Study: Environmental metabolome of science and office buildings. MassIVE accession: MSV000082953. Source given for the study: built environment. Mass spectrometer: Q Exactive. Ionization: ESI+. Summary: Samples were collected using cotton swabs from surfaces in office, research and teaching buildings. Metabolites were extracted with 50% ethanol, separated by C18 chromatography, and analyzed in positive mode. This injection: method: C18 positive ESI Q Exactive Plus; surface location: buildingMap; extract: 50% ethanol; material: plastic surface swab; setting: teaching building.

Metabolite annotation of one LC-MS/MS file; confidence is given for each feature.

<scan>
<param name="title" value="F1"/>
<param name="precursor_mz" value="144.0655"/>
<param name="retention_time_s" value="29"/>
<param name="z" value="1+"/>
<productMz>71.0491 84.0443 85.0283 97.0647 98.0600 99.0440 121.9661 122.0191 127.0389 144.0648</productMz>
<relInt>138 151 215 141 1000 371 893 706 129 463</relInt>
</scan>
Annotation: The ion is C6H10NO3+.
Peak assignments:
- 144.0648: C6H10NO3+ precursor
- 127.0389: C6H7O3+ (loss of NH3)
- 99.0440: C5H7O2+ (loss of CH3NO)
- 98.0600: C5H8NO+ (loss of CH2O2)
- 85.0283: C4H5O2+ (loss of C2H5NO)
- 84.0443: C4H6NO+ (loss of C2H4O2)
- 71.0491: C4H7O+ (loss of C2H3NO2)

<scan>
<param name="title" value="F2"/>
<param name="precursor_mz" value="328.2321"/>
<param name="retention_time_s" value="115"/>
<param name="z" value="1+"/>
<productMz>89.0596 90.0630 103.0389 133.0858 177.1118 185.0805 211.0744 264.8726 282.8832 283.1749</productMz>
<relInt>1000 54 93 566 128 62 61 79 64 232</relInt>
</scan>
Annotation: Ion C14H34NO7+, likely [M+NH4]+ of C14H30O7; structure open.
Peak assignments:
- 283.1749: C12H27O7+ (loss of C2H7N)
- 177.1118: C8H17O4+ (loss of C6H17NO3)
- 133.0858: C6H13O3+ (loss of C8H21NO4)
- 103.0389: C4H7O3+
- 89.0596: C4H9O2+
Chance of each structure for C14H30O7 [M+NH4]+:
- CCOCCOCCOCCOCCOCCOCCO (0.48)
- CCC(O)COCCOCCOCCOCCOCCO (0.03)
- not listed (0.49)

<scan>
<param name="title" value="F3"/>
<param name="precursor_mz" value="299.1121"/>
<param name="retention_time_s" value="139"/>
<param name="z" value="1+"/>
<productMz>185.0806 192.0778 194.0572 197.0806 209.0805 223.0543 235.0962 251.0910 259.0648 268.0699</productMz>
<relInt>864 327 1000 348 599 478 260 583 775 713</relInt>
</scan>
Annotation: The ion is C14H19O7+.
Peak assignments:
- 251.0910: C13H15O5+ (loss of CH4O2)
- 235.0962: C13H15O4+ (loss of CH2O2 + H2O)
- 209.0805: C11H13O4+ (loss of C3H6O3)
- 197.0806: C10H13O4+ (loss of C4H6O3)
- 194.0572: C10H10O4+•
- 192.0778: C11H12O3+•
- 185.0806: C9H13O4+ (loss of C5H6O3)

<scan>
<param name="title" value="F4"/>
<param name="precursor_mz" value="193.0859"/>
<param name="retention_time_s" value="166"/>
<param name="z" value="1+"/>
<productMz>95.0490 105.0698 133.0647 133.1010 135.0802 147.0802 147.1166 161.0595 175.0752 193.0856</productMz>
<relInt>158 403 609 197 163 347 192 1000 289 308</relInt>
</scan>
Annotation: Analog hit: Vanylglycol | COc1cc(C(O)CO)ccc1O | [M+H-H2O]+ | delta +26.0157 | +C2H2. That gives C11H13O3+. The link is tentative.
Peak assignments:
- 193.0856: C11H13O3+ precursor
- 175.0752: C11H11O2+ (loss of H2O)
- 161.0595: C10H9O2+ (loss of CH4O)
- 147.0802: C10H11O+ (loss of CH2O2)
- 135.0802: C9H11O+ (loss of C2H2O2)
- 133.0647: C9H9O+ (loss of C2H4O2)
- 105.0698: C8H9+ (loss of C3H4O3)
- 95.0490: C6H7O+ (loss of C5H6O2)

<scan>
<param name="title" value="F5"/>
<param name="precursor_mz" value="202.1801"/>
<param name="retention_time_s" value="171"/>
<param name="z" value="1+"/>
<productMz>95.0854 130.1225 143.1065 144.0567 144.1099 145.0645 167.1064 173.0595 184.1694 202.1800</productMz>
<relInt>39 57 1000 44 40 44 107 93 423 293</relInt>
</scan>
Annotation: The ion is C11H24NO2+.
Peak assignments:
- 202.1800: C11H24NO2+ precursor
- 184.1694: C11H22NO+ (loss of H2O)
- 143.1065: C8H15O2+ (loss of C3H9N)
- 130.1225: C7H16NO+ (loss of C4H8O)

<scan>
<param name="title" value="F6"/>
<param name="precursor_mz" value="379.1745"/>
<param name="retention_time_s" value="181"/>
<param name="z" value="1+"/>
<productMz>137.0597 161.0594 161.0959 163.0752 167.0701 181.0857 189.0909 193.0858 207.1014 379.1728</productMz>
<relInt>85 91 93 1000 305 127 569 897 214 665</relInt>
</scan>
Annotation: Best ion formula, uncertain: C20H27O7+. Another ion of the same compound would help confirm this.
Peak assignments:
- 379.1728: C20H27O7+ precursor
- 207.1014: C12H15O3+ (loss of C8H12O4)
- 193.0858: C11H13O3+ (loss of C9H14O4)
- 189.0909: C12H13O2+ (loss of C8H14O5)
- 181.0857: C10H13O3+ (loss of C10H14O4)
- 167.0701: C9H11O3+
- 163.0752: C10H11O2+
- 161.0959: C11H13O+
- 161.0594: C10H9O2+
- 137.0597: C8H9O2+

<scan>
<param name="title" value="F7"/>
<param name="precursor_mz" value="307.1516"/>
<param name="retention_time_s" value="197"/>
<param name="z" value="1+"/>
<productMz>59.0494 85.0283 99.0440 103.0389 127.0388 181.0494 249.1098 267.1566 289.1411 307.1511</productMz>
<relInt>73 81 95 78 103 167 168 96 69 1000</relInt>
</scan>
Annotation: Ion C15H24NaO5+, likely [M+Na]+ of C15H24O5; structure open.
Peak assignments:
- 307.1511: C15H24NaO5+ precursor
- 289.1411: C15H22NaO4+ (loss of H2O)
- 249.1098: C12H18NaO4+ (loss of C3H6O)
- 181.0494: C9H9O4+ (loss of C6H15NaO)
- 127.0388: C6H7O3+ (loss of C9H17NaO2)
- 103.0389: C4H7O3+
- 99.0440: C5H7O2+
- 85.0283: C4H5O2+
- 59.0494: C3H7O+

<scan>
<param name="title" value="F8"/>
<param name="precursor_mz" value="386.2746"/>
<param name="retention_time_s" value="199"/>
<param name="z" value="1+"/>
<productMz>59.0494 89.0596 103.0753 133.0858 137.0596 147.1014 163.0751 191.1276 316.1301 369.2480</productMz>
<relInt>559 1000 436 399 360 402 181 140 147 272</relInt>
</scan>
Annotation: Ion C17H40NO8+, likely [M+NH4]+ of C17H36O8; structure open.
Peak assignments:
- 369.2480: C17H37O8+ (loss of NH3)
- 191.1276: C9H19O4+ (loss of C8H21NO4)
- 163.0751: C10H11O2+
- 147.1014: C7H15O3+
- 137.0596: C8H9O2+
- 133.0858: C6H13O3+
- 103.0753: C5H11O2+
- 89.0596: C4H9O2+
- 59.0494: C3H7O+

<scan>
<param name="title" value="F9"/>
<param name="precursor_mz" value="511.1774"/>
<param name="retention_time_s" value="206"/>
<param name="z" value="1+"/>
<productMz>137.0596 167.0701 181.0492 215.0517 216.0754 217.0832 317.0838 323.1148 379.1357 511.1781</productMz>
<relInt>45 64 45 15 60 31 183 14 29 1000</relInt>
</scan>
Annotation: Ion C22H32NaO12+, likely [M+Na]+ of C22H32O12; structure open. Likely class: Organooxygen compounds.
Peak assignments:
- 511.1781: C22H32NaO12+ precursor
- 379.1357: C17H24NaO8+ (loss of C5H8O4)
- 317.0838: C11H18NaO9+ (loss of C11H14O3)
- 217.0832: C11H14NaO3+
- 216.0754: C11H13NaO3+•
- 215.0517: C7H12NaO6+
- 181.0492: C9H9O4+
- 167.0701: C9H11O3+
- 137.0596: C8H9O2+
Chance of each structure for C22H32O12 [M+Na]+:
- C=CCc1cc(OC)c(OC2OC(COC3OCC(O)(CO)C3O)C(O)C(O)C2O)c(OC)c1 (in silico) (0.06)
- CC=Cc1cc(OC)c(OC2OC(COC3OCC(O)C(O)C3O)C(O)C(O)C2O)c(OC)c1 (0.04)
- not listed (0.90)

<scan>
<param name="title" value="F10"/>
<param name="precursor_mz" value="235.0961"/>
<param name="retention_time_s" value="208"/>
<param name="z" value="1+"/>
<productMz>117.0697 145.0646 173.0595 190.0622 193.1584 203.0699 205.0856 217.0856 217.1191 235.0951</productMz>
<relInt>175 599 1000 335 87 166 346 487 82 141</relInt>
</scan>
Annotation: The ion is C13H15O4+. Possibly formed in the source.
Peak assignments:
- 235.0951: C13H15O4+ precursor
- 217.0856: C13H13O3+ (loss of H2O)
- 205.0856: C12H13O3+ (loss of CH2O)
- 203.0699: C12H11O3+ (loss of CH4O)
- 190.0622: C11H10O3+•
- 173.0595: C11H9O2+ (loss of C2H6O2)
- 145.0646: C10H9O+ (loss of C3H6O3)
- 117.0697: C9H9+ (loss of C4H6O4)

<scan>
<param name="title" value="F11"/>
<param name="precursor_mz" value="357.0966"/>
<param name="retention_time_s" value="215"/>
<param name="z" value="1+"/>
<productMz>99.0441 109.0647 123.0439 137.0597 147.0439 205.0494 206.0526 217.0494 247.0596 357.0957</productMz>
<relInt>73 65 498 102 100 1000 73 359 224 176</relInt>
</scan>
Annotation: Ion C19H17O7+, likely [M+H]+ of C19H16O7; structure open.
Peak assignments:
- 357.0957: C19H17O7+ precursor
- 247.0596: C13H11O5+ (loss of C6H6O2)
- 217.0494: C12H9O4+ (loss of C7H8O3)
- 205.0494: C11H9O4+ (loss of C8H8O3)
- 147.0439: C9H7O2+
- 137.0597: C8H9O2+
- 123.0439: C7H7O2+
- 109.0647: C7H9O+
- 99.0441: C5H7O2+

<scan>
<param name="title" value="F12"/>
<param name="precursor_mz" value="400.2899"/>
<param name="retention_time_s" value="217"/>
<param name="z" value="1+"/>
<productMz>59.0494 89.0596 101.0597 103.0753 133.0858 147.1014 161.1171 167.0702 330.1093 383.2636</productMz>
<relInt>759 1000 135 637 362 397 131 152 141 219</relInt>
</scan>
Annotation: Ion C18H42NO8+, likely [M+NH4]+ of C18H38O8; structure open.
Peak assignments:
- 383.2636: C18H39O8+ (loss of NH3)
- 167.0702: C9H11O3+
- 161.1171: C8H17O3+
- 147.1014: C7H15O3+
- 133.0858: C6H13O3+
- 103.0753: C5H11O2+
- 101.0597: C5H9O2+
- 89.0596: C4H9O2+
- 59.0494: C3H7O+

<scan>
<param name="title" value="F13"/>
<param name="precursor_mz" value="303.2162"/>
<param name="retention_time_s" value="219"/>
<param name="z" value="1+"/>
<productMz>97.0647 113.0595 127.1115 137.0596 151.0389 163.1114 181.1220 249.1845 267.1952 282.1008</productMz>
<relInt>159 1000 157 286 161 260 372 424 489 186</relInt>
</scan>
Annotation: Ion C16H31O5+, likely [M+H]+ of C16H30O5; structure open.
Peak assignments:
- 267.1952: C16H27O3+ (loss of 2 H2O)
- 249.1845: C16H25O2+ (loss of 3 H2O)
- 163.1114: C11H15O+ (loss of C5H16O4)
- 137.0596: C8H9O2+ (loss of C8H22O3)
- 127.1115: C8H15O+ (loss of C8H16O4)
- 113.0595: C6H9O2+ (loss of C10H22O3)
- 97.0647: C6H9O+

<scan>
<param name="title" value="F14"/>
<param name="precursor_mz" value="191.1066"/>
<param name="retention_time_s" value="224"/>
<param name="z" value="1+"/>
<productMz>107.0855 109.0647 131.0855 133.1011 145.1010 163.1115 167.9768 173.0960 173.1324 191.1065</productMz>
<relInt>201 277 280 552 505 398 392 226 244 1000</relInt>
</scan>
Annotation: The ion is C12H15O2+.
Peak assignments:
- 191.1065: C12H15O2+ precursor
- 173.0960: C12H13O+ (loss of H2O)
- 163.1115: C11H15O+ (loss of CO)
- 145.1010: C11H13+ (loss of CH2O2)
- 133.1011: C10H13+ (loss of C2H2O2)
- 131.0855: C10H11+ (loss of C2H4O2)
- 109.0647: C7H9O+ (loss of C5H6O)
- 107.0855: C8H11+ (loss of C4H4O2)

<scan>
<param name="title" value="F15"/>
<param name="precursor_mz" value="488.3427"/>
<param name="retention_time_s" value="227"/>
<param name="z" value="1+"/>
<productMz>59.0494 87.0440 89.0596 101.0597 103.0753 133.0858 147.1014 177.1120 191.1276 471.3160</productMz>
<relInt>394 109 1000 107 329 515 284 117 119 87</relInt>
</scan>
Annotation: Ion C22H50NO10+, likely [M+NH4]+ of C22H46O10; structure open.
Peak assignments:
- 471.3160: C22H47O10+ (loss of NH3)
- 191.1276: C9H19O4+
- 177.1120: C8H17O4+
- 147.1014: C7H15O3+
- 133.0858: C6H13O3+
- 103.0753: C5H11O2+
- 101.0597: C5H9O2+
- 89.0596: C4H9O2+
- 87.0440: C4H7O2+
- 59.0494: C3H7O+
Chance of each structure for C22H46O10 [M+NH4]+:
- CCCOCCOCCOCCOCCOCCOCCOCCOCCOCCOC (0.28)
- COCCOCCOCCOCCOCCOCCOCCOCCOCCOC(C)C (0.11)
- not listed (0.61)

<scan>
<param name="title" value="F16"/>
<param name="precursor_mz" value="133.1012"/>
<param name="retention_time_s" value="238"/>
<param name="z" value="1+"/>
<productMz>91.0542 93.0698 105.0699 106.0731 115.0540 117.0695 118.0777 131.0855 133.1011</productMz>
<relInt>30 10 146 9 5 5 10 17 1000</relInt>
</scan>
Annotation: The ion is C10H13+.
Peak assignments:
- 133.1011: C10H13+ precursor
- 105.0699: C8H9+ (loss of C2H4)
- 93.0698: C7H9+ (loss of C3H4)
- 91.0542: C7H7+ (loss of C3H6)

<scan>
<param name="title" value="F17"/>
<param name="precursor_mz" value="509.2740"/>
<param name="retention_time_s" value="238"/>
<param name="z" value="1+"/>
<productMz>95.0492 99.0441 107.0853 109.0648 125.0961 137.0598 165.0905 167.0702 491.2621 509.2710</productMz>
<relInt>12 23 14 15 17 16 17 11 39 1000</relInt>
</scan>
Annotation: The ion is best explained as C27H41O9+.
Peak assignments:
- 509.2710: C27H41O9+ precursor
- 491.2621: C27H39O8+ (loss of H2O)
- 167.0702: C9H11O3+
- 165.0905: C10H13O2+
- 137.0598: C8H9O2+
- 109.0648: C7H9O+
- 107.0853: C8H11+
- 99.0441: C5H7O2+
- 95.0492: C6H7O+

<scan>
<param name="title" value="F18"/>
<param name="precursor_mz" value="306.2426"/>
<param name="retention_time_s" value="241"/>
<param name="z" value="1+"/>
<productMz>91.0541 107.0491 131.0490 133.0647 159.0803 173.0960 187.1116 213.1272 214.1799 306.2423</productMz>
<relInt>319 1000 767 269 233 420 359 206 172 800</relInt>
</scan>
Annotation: Ion C19H32NO2+, likely [M]+ of C19H32NO2; structure open.
Peak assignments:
- 306.2423: C19H32NO2+ precursor
- 214.1799: C12H24NO2+ (loss of C7H8)
- 159.0803: C11H11O+ (loss of C8H21NO)
- 133.0647: C9H9O+ (loss of C10H23NO)
- 131.0490: C9H7O+ (loss of C10H25NO)
- 107.0491: C7H7O+ (loss of C12H25NO)
- 91.0541: C7H7+
Chance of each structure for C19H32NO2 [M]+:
- C[N+](C)(CCCCCCCCCC(=O)O)Cc1ccccc1 (in silico) (0.14)
- not listed (0.86)

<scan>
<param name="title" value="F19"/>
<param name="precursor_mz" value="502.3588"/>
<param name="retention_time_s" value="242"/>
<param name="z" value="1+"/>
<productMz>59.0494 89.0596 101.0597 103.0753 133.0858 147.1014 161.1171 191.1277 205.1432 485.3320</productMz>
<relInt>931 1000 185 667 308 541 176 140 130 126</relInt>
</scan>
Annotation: Ion C23H52NO10+, likely [M+NH4]+ of C23H48O10; structure open.
Peak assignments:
- 485.3320: C23H49O10+ (loss of NH3)
- 205.1432: C10H21O4+
- 191.1277: C9H19O4+
- 161.1171: C8H17O3+
- 147.1014: C7H15O3+
- 133.0858: C6H13O3+
- 103.0753: C5H11O2+
- 101.0597: C5H9O2+
- 89.0596: C4H9O2+
- 59.0494: C3H7O+
Chance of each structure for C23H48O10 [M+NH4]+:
- CCCCOCCOCCOCCOCCOCCOCCOCCOCCOCCOC (0.20)
- not listed (0.80)

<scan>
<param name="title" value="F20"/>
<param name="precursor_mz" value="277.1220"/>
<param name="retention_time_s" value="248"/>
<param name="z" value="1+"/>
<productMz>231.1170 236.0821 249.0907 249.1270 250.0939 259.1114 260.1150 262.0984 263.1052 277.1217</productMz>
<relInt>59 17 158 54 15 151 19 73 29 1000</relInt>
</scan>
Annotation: The ion is C19H17O2+.
Peak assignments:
- 277.1217: C19H17O2+ precursor
- 262.0984: C18H14O2+•
- 259.1114: C19H15O+ (loss of H2O)
- 249.1270: C18H17O+ (loss of CO)
- 249.0907: C17H13O2+ (loss of C2H4)
- 236.0821: C16H12O2+•
- 231.1170: C18H15+ (loss of CH2O2)
